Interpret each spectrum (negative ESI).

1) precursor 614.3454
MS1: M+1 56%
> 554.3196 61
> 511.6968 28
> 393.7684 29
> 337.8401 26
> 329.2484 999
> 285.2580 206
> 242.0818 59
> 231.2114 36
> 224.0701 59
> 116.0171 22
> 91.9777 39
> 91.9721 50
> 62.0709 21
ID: [M+HCOO]- of LPC 22:5, C30H52NO7P. RT 164 s. Energy setting: 27.5.
Annotated peaks: 224.0701 C7H15NO5P-; 285.2580 C21H33-; 329.2484 C22H33O2-

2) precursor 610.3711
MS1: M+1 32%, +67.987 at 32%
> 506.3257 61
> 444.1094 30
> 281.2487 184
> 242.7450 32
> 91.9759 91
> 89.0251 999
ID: The ion is C29H57NO10P-. Another ion of the same compound would help confirm this. RT 206 s. Energy setting: 27.5.
Annotated peaks: 89.0251 C3H5O3-; 281.2487 C18H33O2-; 506.3257 C25H49NO7P-

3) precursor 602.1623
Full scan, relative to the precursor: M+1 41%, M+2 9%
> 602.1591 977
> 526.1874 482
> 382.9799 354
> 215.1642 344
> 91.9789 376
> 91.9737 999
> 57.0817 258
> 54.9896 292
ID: No confident match or formula. RT 223 s. Energy setting: 27.5.

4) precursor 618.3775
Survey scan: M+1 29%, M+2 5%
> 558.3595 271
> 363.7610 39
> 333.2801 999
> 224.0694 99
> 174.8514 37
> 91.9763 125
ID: Level 3: LPC 22:3 | C30H56NO7P | [M+HCOO]-. RT 230 s. Energy setting: 27.5.
Annotated peaks: 224.0694 C7H15NO5P-; 333.2801 C22H37O2-; 558.3595 C29H53NO7P-

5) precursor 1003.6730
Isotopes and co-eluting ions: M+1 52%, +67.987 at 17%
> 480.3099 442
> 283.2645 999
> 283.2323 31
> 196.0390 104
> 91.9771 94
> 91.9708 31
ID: No confident match or formula. RT 244 s. Energy setting: 27.5.

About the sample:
Species: Mus musculus
Mass spectrometer: Thermo Q Exactive Orbitrap
Medium: linoleic acid-enriched diet
Treatment: vehicle
Material: blood plasma
Sample: chromatography: Reversed phase; Thermo Acclaim C30 (150 x 2.1mm,3um); sample source: Plasma; diet: LA
Project: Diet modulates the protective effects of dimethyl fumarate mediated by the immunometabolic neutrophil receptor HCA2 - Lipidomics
